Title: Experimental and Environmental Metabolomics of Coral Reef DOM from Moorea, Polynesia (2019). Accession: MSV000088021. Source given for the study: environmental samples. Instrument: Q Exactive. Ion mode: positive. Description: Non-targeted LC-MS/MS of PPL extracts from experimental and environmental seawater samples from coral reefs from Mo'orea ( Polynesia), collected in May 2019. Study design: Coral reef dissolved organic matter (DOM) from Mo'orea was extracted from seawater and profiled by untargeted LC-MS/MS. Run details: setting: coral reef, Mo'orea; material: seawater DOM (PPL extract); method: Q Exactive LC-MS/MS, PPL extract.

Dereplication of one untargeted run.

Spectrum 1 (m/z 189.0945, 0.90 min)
strong (>30%): 99.0441 [C5H7O2+ loss of C4H10S] 109.0649 [C7H9O+ loss of C2H8OS] 127.0754 [C7H11O2+ loss of C2H6S] 189.0935 [C9H17O2S+ precursor]
medium (5-30%): 81.0701 [C6H9+] 83.0493 [C5H7O+] 85.0649 [C5H9O+]
weak (<5%): 79.0545 [C6H7+] 83.0858 85.0284 95.0492 [C6H7O+ loss of C3H10OS] 97.0647 97.1013 111.0441 125.0966 127.0397 129.0550 153.0909 [C9H13O2+ loss of H4S]
Call: Best ion formula, uncertain: C9H17O2S+. Confidence 0.75.

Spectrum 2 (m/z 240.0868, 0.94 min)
strong (>30%): 194.0813 [C10H12NO3+ loss of CH2O2] 240.0861 [C11H14NO5+ precursor]
medium (5-30%): 89.0598 [C4H9O2+] 147.0442 [C9H7O2+ loss of C2H7NO3] 162.0551 [C9H8NO2+ loss of C2H6O3] 195.1235 196.0967 [C10H14NO3+ loss of CO2]
weak (<5%): 99.0446 133.0860 134.0608 167.0703 [C9H11O3+ loss of C2H3NO2] 179.0576 179.0707 192.0658 194.0452 222.0395 222.0729 222.1135
Call: Ion C11H14NO5+, likely [M+H]+ of C11H13NO5; structure open. Confidence 0.96.

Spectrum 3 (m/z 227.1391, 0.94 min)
strong (>30%): 100.1121 [C6H14N+] 227.1391 [C11H19N2O3+ precursor]
medium (5-30%): 181.1342 [C10H17N2O+ loss of CH2O2] 209.1651 210.0760
weak (<5%): 83.0857 [C6H11+] 84.0809 [C5H10N+] 93.0698 109.0649 [C7H9O+] 114.0913 [C6H12NO+] 121.1013 123.0805 168.0659 [C8H10NO3+ loss of C3H9N] 168.1025 [C9H14NO2+ loss of C2H5NO] 181.0991 182.0812 [C9H12NO3+ loss of C2H7N] 209.0952 209.1317
Call: The ion is C11H19N2O3+. Confidence 0.99.

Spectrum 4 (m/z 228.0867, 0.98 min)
strong (>30%): 182.0813 [C9H12NO3+ loss of CH2O2]
medium (5-30%): 133.0285 [C8H5O2+ loss of C2H9NO3] 165.0548 [C9H9O3+ loss of CH5NO2] 169.0497 [C8H9O4+ loss of C2H5NO] 193.0495 [C10H9O4+ loss of H2O + NH3] 211.0603 [C10H11O5+ loss of NH3] 228.0851 [C10H14NO5+ precursor]
weak (<5%): 100.1123 101.1154 120.9956 141.0549 150.0551 167.0575 192.0659 210.0748 210.1129 210.1514 210.1650
Call: Ion C10H14NO5+, likely [M+H]+ of C10H13NO5; structure open. Class: Carboxylic acids and derivatives. Confidence 1.00.

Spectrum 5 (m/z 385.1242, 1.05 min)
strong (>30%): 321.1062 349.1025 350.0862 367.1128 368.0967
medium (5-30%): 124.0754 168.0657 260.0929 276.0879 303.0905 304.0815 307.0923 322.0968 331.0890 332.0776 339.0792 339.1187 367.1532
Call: No annotation.

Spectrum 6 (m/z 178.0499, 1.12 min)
strong (>30%): 178.0500 [C9H8NO3+ precursor]
medium (5-30%): 91.0543 [C7H7+ loss of C2HNO3] 119.0492 [C8H7O+ loss of CHNO2]
weak (<5%): 83.0857 87.0440 88.0216 97.1012 101.0601 104.0493 [C7H6N+ loss of C2H2O3] 132.0444 [C8H6NO+ loss of CH2O2] 132.0806 133.0509 136.0757 150.0546 150.0910 160.0395 [C9H6NO2+ loss of H2O] 160.0758
Call: The ion is C9H8NO3+. Confidence 1.00.

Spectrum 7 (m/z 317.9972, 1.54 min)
strong (>30%): 271.9919 [C10H11BrNO3+ loss of CH2O2] 317.9976 [C11H13BrNO5+ precursor]
medium (5-30%): 192.0655 [C10H10NO3+] 193.0731
weak (<5%): 86.0961 99.0437 113.0593 143.1174 163.0749 178.0500 237.0755 244.9813 [C9H10BrO3+ loss of C2H3NO2] 255.9609 256.9682 265.1075 269.9760 [C10H9BrNO3+ loss of CH4O2] 283.0820 283.1173
Call: Ion C11H13BrNO5+, likely [M+H]+ of C11H12BrNO5; structure open. Confidence 0.99.

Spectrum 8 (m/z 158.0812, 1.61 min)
strong (>30%): 112.0758 [C6H10NO+ loss of CH2O2] 158.0814 [C7H12NO3+ precursor]
medium (5-30%): 84.0809 [C5H10N+ loss of C2H2O3] 97.0077 98.0601 [C5H8NO+ loss of C2H4O2] 99.0441 [C5H7O2+ loss of C2H5NO] 106.9920 125.0026 140.0706 [C7H10NO2+ loss of H2O]
weak (<5%): 78.9972 95.0492 [C6H7O+ loss of CH5NO2] 95.0855 98.0964 102.0914 [C5H12NO+ loss of C2O2] 114.0551 [C5H8NO2+ loss of C2H4O] 116.0708 [C5H10NO2+ loss of C2H2O] 130.0863 [C6H12NO2+ loss of CO] 140.1070
Call: The ion is C7H12NO3+. Confidence 0.98.

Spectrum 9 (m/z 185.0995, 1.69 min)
strong (>30%): 95.0856 [C7H11+ loss of C3H6OS] 123.0805 [C8H11O+ loss of C2H6S] 185.0998 [C10H17OS+ precursor]
medium (5-30%): 79.0544 [C6H7+] 81.0701 [C6H9+] 85.0649 [C5H9O+] 93.0699 [C7H9+ loss of C3H8OS] 95.0492 [C6H7O+ loss of C4H10S] 97.0649 [C6H9O+ loss of C4H8S] 107.0856 [C8H11+ loss of C2H6OS] 109.0649 [C7H9O+ loss of C3H8S] 121.1011 [C9H13+ loss of CH4OS] 125.0598 125.0961 [C8H13O+ loss of C2H4S] 139.0755 149.0964 [C10H13O+ loss of H4S] 167.1068 170.0398
Call: The ion is C10H17OS+. Confidence 1.00.

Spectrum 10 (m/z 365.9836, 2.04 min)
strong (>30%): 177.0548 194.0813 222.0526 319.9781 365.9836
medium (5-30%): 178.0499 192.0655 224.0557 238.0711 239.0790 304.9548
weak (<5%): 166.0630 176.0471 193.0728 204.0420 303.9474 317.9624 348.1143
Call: No annotation.

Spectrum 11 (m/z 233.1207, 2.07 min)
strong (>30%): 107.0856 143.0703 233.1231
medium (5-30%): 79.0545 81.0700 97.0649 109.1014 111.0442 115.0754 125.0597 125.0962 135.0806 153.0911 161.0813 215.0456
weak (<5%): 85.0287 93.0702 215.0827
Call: Unknown.

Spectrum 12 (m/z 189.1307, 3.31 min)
strong (>30%): 109.1013 [C8H13+ loss of C2H8OS] 127.1118 [C8H15O+ loss of C2H6S] 189.1300 [C10H21OS+ precursor]
medium (5-30%): 83.0857 [C6H11+] 85.0650 [C5H9O+] 87.0441 100.0757 101.0599 107.0855 [C8H11+ loss of C2H10OS] 111.0441 111.0803 [C7H11O+ loss of C3H10S] 113.0598 143.0858 145.0761 162.0551
weak (<5%): 97.0646 [C6H9O+ loss of C4H12S] 99.0439 161.0960
Call: The ion is C10H21OS+. Confidence 0.96.
Possible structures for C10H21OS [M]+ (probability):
  11% CC(=O)CCCCCC[S+](C)C (in silico)
  89% not listed
